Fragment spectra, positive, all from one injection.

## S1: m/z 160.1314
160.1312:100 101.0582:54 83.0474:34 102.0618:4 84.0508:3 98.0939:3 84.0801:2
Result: Ion formula C8H18NO2+; adduct and structure open. (p = 1.00). It comes off at 14 s.
Peaks: 160.1312 C8H18NO2+ precursor; 101.0582 C5H9O2+ loss of C3H9N; 98.0939 C6H12N+ loss of C2H6O2; 84.0801 C5H10N+ loss of C3H8O2; 83.0474 C5H7O+ loss of C3H11NO

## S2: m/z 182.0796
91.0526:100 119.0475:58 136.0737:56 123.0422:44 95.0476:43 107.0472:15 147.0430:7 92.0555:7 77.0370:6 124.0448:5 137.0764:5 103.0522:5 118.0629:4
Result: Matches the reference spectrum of Tyrosine. Formula C9H11NO3, ion [M+H]+, structure c1(CC(N)C(=O)O)ccc(O)cc1. Belongs to Carboxylic acids and derivatives. It comes off at 18 s.
Peaks: 147.0430 C9H7O2+ loss of H2O + NH3; 136.0737 C8H10NO+ tyrosine immonium; 123.0422 C7H7O2+ loss of C2H5NO; 119.0475 C8H7O+ loss of CH5NO2; 118.0629 C8H8N+ loss of CH2O2 + H2O; 107.0472 C7H7O+ hydroxybenzyl; 103.0522 C8H7+ loss of CH5NO3; 95.0476 C6H7O+ loss of C3H5NO2; 91.0526 C7H7+ benzyl/tropylium; 77.0370 C6H5+ phenyl

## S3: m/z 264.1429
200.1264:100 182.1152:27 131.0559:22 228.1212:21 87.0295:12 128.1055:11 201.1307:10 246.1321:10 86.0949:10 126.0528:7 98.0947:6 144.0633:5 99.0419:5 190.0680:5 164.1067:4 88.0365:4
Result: C11H22NO6+; most likely C11H21NO6 as [M+H]+. No structure assigned. Class: Carboxylic acids and derivatives. (p = 0.99). It comes off at 23 s.
Peaks: 246.1321 C11H20NO5+ loss of H2O; 228.1212 C11H18NO4+ loss of 2 H2O; 200.1264 C10H18NO3+ loss of CH2O2 + H2O; 190.0680 C7H12NO5+ loss of C4H10O; 182.1152 C10H16NO2+ loss of CH6O4; 164.1067 C10H14NO+; 144.0633 C6H10NO3+; 128.1055 C7H14NO+; 126.0528 C6H8NO2+; 99.0419 C5H7O2+; 98.0947 C6H12N+; 86.0949 C5H12N+
Structure candidates for C11H21NO6 [M+H]+, most likely first: CC(C)CC(NCC(=O)C(O)C(O)CO)C(=O)O, p=19%; CC(C)CC(NCC1(O)OCC(O)C1O)C(=O)O (in silico), p=16%; none of these, p=65%

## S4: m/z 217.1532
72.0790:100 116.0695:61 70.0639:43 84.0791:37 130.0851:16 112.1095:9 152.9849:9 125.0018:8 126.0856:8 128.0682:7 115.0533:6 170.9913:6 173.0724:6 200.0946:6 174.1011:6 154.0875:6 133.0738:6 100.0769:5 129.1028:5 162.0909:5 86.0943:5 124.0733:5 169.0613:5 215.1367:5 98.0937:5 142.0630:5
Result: C10H21N2O3+; most likely C10H20N2O3 as [M+H]+. No structure assigned. (p = 0.91). It comes off at 24 s.
Peaks: 133.0738 C8H9N2+ loss of C2H12O3; 130.0851 C6H12NO2+ loss of C4H9NO; 128.0682 C6H10NO2+ loss of C4H11NO; 124.0733 C7H10NO+ loss of C3H11NO2; 116.0695 C5H10NO2+; 115.0533 C9H7+; 112.1095 C7H14N+; 98.0937 C6H12N+; 86.0943 C5H12N+; 84.0791 C5H10N+; 72.0790 C4H10N+; 70.0639 C4H8N+
Structure candidates for C10H20N2O3 [M+H]+, most likely first: Valylvaline, CC(C)C(N)C(=O)NC(C(=O)O)C(C)C, p=16%; none of these, p=84%

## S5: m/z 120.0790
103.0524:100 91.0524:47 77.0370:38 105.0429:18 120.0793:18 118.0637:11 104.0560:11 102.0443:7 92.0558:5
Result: Ion formula C8H10N+; adduct and structure open. (p = 1.00). It comes off at 27 s.
Peaks: 120.0793 C8H10N+ precursor; 103.0524 C8H7+ loss of NH3; 91.0524 C7H7+ loss of CH3N; 77.0370 C6H5+ loss of C2H5N

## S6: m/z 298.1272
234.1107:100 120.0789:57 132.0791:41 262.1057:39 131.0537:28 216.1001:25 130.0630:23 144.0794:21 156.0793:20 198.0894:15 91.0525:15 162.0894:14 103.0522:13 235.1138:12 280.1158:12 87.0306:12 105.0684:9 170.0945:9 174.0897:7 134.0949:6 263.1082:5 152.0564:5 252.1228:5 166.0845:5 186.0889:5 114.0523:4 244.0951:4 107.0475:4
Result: C14H20NO6+; most likely C14H19NO6 as [M+H]+. No structure assigned. Class: Carboxylic acids and derivatives. (p = 0.99). It comes off at 30 s.
Peaks: 280.1158 C14H18NO5+ loss of H2O; 262.1057 C14H16NO4+ loss of 2 H2O; 252.1228 C13H18NO4+ loss of CH2O2; 244.0951 C14H14NO3+ loss of 3 H2O; 234.1107 C13H16NO3+ loss of CH2O2 + H2O; 216.1001 C13H14NO2+ loss of CH6O4; 198.0894 C13H12NO+; 186.0889 C12H12NO+; 174.0897 C11H12NO+; 170.0945 C12H12N+; 166.0845 C9H12NO2+; 162.0894 C10H12NO+; 156.0793 C11H10N+; 144.0794 C10H10N+; 134.0949 C9H12N+; 132.0791 C9H10N+; 130.0630 C9H8N+; 120.0789 C8H10N+; 114.0523 C5H8NO2+; 107.0475 C7H7O+; 105.0684 C8H9+; 103.0522 C8H7+; 91.0525 C7H7+
Structure candidates for C14H19NO6 [M+H]+, most likely first: O=C(O)C(Cc1ccccc1)NCC1(O)OCC(O)C1O, p=28%; O=CC(NC(Cc1ccccc1)C(=O)O)C(O)C(O)CO (in silico), p=5%; O=C(O)C(Cc1ccccc1)N=CC(O)C(O)C(O)CO (in silico), p=3%; none of these, p=64%

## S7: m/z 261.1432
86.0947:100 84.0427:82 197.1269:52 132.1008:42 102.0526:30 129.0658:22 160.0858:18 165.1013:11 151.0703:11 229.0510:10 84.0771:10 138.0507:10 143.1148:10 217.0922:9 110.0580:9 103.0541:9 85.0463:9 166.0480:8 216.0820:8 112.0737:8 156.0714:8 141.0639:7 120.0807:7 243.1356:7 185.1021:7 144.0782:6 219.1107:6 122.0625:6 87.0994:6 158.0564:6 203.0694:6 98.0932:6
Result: C11H21N2O5+; most likely C11H20N2O5 as [M+H]+. No structure assigned. Class: Carboxylic acids and derivatives. (p = 0.95). It comes off at 35 s.
Peaks: 197.1269 C10H17N2O2+ loss of CH2O2 + H2O; 166.0480 C8H8NO3+ loss of C3H13NO2; 165.1013 C9H13N2O+ loss of C2H8O4; 151.0703 C4H11N2O4+; 144.0782 C10H10N+; 143.1148 C7H15N2O+; 141.0639 C6H9N2O2+; 132.1008 C6H14NO2+; 129.0658 C5H9N2O2+; 120.0807 C8H10N+; 112.0737 C6H10NO+; 110.0580 C6H8NO+; 102.0526 C4H8NO2+; 86.0947 C5H12N+; 84.0427 C4H6NO+
Structure candidates for C11H20N2O5 [M+H]+, most likely first: Glu-Leu, CC(C)CC(NC(=O)C(N)CCC(=O)O)C(=O)O, p=35%; none of these, p=65%

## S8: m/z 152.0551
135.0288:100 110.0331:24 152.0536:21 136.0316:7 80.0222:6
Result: C5H5N5O, seen as [M+H]+. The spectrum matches guanine, Nc1nc(=O)c2[nH]cnc2[nH]1 (MSI level 2). Alternative with the same formula: Isoguanine (Nc1nc(=O)[nH]c2nc[nH]c12). It comes off at 40 s.
Peaks: 152.0536 C5H6N5O+ precursor; 135.0288 C5H3N4O+ loss of NH3; 110.0331 C4H4N3O+ loss of CH2N2

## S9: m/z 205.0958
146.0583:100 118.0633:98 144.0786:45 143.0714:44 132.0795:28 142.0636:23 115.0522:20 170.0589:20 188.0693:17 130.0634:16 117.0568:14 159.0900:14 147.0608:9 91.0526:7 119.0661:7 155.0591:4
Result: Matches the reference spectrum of Tryptophan. Formula C11H12N2O2, ion [M+H]+, structure NC(Cc1c[nH]c2ccccc12)C(=O)O. Class: Indoles and derivatives. It comes off at 46 s.
Peaks: 188.0693 C11H10NO2+ loss of NH3; 170.0589 C11H8NO+ loss of H2O + NH3; 159.0900 C10H11N2+ tryptophan immonium; 146.0583 C9H8NO+ loss of C2H5NO; 144.0786 C10H10N+ loss of CH3NO2; 142.0636 C10H8N+ loss of CH5NO2; 132.0795 C9H10N+ loss of C2H3NO2; 130.0634 C9H8N+ indolylmethyl (quinolinium); 118.0633 C8H8N+ loss of C3H5NO2; 115.0522 C9H7+ loss of C2H6N2O2; 91.0526 C7H7+

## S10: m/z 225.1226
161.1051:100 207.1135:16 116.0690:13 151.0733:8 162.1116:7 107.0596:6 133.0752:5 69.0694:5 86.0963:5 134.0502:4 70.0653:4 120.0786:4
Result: C11H17N2O3+; most likely C11H16N2O3 as [M+H]+. No structure assigned. (p = 0.95). It comes off at 53 s.
Peaks: 161.1051 C10H13N2+ loss of CH2O2 + H2O; 151.0733 C9H11O2+ loss of C2H6N2O; 133.0752 C8H9N2+ loss of C3H8O3; 120.0786 C8H10N+; 116.0690 C5H10NO2+; 107.0596 C6H7N2+; 86.0963 C5H12N+; 70.0653 C4H8N+; 69.0694 C5H9+

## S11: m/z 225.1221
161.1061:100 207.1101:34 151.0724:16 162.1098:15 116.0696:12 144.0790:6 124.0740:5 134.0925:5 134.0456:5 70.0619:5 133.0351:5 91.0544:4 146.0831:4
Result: C11H17N2O3+; most likely C11H16N2O3 as [M+H]+. No structure assigned. (p = 0.94). It comes off at 54 s.
Peaks: 207.1101 C11H15N2O2+ loss of H2O; 161.1061 C10H13N2+ loss of CH2O2 + H2O; 151.0724 C9H11O2+ loss of C2H6N2O; 144.0790 C10H10N+ loss of CH7NO3; 124.0740 C7H10NO+; 116.0696 C5H10NO2+; 91.0544 C7H7+

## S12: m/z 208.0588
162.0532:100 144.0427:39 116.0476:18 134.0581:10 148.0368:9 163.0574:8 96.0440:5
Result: C10H10NO4+; most likely C10H9NO4 as [M+H]+. No structure assigned. Class: Indoles and derivatives. (p = 1.00). It comes off at 83 s.
Peaks: 162.0532 C9H8NO2+ loss of CH2O2; 148.0368 C8H6NO2+ loss of C2H4O2; 144.0427 C9H6NO+ loss of CH2O2 + H2O; 134.0581 C8H8NO+ loss of C2H2O3; 116.0476 C8H6N+ loss of C2H4O4; 96.0440 C5H6NO+
Structure candidates for C10H9NO4 [M+H]+, most likely first: 2-(7-hydroxy-2-oxo-1,3-dihydroindol-3-yl)acetic acid, O=C(O)CC1C(=O)Nc2c(O)cccc21, p=14%; 2-(6-hydroxy-2-oxo-1,3-dihydroindol-3-yl)acetic acid, O=C(O)CC1C(=O)Nc2cc(O)ccc21, p=5%; 2-(5-hydroxy-2-oxo-1,3-dihydroindol-3-yl)acetic acid, O=C(O)CC1C(=O)Nc2ccc(O)cc21 (in silico), p=3%; none of these, p=78%

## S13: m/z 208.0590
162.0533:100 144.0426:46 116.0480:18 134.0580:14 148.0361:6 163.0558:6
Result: C10H10NO4+; most likely C10H9NO4 as [M+H]+. No structure assigned. Class: Indoles and derivatives. (p = 1.00). It comes off at 85 s.
Peaks: 162.0533 C9H8NO2+ loss of CH2O2; 148.0361 C8H6NO2+ loss of C2H4O2; 144.0426 C9H6NO+ loss of CH2O2 + H2O; 134.0580 C8H8NO+ loss of C2H2O3; 116.0480 C8H6N+ loss of C2H4O4
Structure candidates for C10H9NO4 [M+H]+, most likely first: 2-(7-hydroxy-2-oxo-1,3-dihydroindol-3-yl)acetic acid, O=C(O)CC1C(=O)Nc2c(O)cccc21, p=14%; 2-(6-hydroxy-2-oxo-1,3-dihydroindol-3-yl)acetic acid, O=C(O)CC1C(=O)Nc2cc(O)ccc21, p=5%; 2-(5-hydroxy-2-oxo-1,3-dihydroindol-3-yl)acetic acid, O=C(O)CC1C(=O)Nc2ccc(O)cc21 (in silico), p=3%; none of these, p=78%

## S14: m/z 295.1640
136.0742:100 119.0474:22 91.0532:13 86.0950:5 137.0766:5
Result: [M+H]+ of C15H22N2O4: H-Tyr-Leu-OH, CC(C)CC(NC(=O)C(N)Cc1ccc(O)cc1)C(=O)O, or an isomer much like it. Class: Carboxylic acids and derivatives. (p = 0.95). It comes off at 106 s.
Peaks: 136.0742 C8H10NO+; 119.0474 C8H7O+; 91.0532 C7H7+; 86.0950 C5H12N+
Structure candidates for C15H22N2O4 [M+H]+, most likely first: H-Tyr-Leu-OH, CC(C)CC(NC(=O)C(N)Cc1ccc(O)cc1)C(=O)O, p=41%; H-Tyr-Ile-OH, CCC(C)C(NC(=O)C(N)Cc1ccc(O)cc1)C(=O)O, p=9%; none of these, p=50%

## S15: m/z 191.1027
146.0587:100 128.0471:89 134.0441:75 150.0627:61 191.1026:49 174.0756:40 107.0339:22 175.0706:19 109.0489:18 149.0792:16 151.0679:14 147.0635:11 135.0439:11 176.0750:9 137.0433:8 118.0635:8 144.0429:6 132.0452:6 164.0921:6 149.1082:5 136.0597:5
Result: C8H11N6+; most likely C8H10N6 as [M+H]+. No structure assigned. (p = 0.98). It comes off at 139 s.
Peaks: 191.1026 C8H11N6+ precursor; 175.0706 C7H7N6+ loss of CH4; 174.0756 C8H8N5+ loss of NH3; 164.0921 C7H10N5+ loss of HCN; 149.0792 C7H9N4+ loss of CH2N2; 136.0597 C5H6N5+ loss of C3H5N; 134.0441 C5H4N5+ loss of C3H7N; 109.0489 C4H5N4+ loss of C4H6N2; 107.0339 C4H3N4+ loss of C4H8N2
Structure candidates for C8H10N6 [M+H]+, most likely first: 6-N-cyclopropyl-7H-purine-2,6-diamine, Nc1nc(NC2CC2)c2[nH]cnc2n1, p=43%; 2-N-cyclopropyl-7H-purine-2,6-diamine, Nc1nc(NC2CC2)nc2nc[nH]c12, p=6%; none of these, p=51%

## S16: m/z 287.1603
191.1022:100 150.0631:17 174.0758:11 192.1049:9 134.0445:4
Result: abacavir, C14H18N6O, [M+H]+, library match (level 2). SMILES Nc1nc(NC2CC2)c2ncn(C3C=CC(CO)C3)c2n1. Belongs to Nucleoside and nucleotide analogues. It comes off at 141 s.
Peaks: 191.1022 C8H11N6+ loss of C6H8O; 174.0758 C8H8N5+; 134.0445 C5H4N5+

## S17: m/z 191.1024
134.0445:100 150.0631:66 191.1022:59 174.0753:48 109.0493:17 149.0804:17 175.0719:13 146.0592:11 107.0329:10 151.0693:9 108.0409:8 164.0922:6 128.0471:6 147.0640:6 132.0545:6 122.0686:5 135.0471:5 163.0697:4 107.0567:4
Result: C8H11N6+; most likely C8H10N6 as [M+H]+. No structure assigned. (p = 0.99). It comes off at 141 s.
Peaks: 191.1022 C8H11N6+ precursor; 175.0719 C7H7N6+ loss of CH4; 174.0753 C8H8N5+ loss of NH3; 164.0922 C7H10N5+ loss of HCN; 163.0697 C6H7N6+ loss of C2H4; 149.0804 C7H9N4+ loss of CH2N2; 147.0640 C7H7N4+ loss of CH4N2; 134.0445 C5H4N5+ loss of C3H7N; 132.0545 C7H6N3+ loss of CH5N3; 122.0686 C6H8N3+ loss of C2H3N3; 109.0493 C4H5N4+ loss of C4H6N2; 107.0329 C4H3N4+ loss of C4H8N2
Structure candidates for C8H10N6 [M+H]+, most likely first: 6-N-cyclopropyl-7H-purine-2,6-diamine, Nc1nc(NC2CC2)c2[nH]cnc2n1, p=47%; none of these, p=53%

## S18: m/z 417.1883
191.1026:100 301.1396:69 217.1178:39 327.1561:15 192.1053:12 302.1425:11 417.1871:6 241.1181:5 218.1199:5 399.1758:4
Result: Ion C22H24F3N4O+; neutral C22H23F3N4O, RDBE 12; structure open. It comes off at 162 s.
Peaks: 417.1871 C22H24F3N4O+ precursor; 399.1758 C22H22F3N4+ loss of H2O; 327.1561 C18H20FN4O+ loss of C4H4F2; 241.1181 C14H16F3+; 217.1178 C12H16F3+; 191.1026 C10H14F3+

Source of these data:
Sample origin: Homo sapiens
Mass spectrometer: maXis
Preparation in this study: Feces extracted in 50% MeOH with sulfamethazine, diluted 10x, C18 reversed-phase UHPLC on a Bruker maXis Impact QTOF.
Extract: 50% methanol
Clinical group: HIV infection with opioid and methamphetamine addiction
Method: C18 RP-UHPLC, Bruker maXis Impact
Material: feces
Treatment: no buffer
Data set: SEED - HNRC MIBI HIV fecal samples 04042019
Keywords: CMI, SEED, HIV, fecal, Human
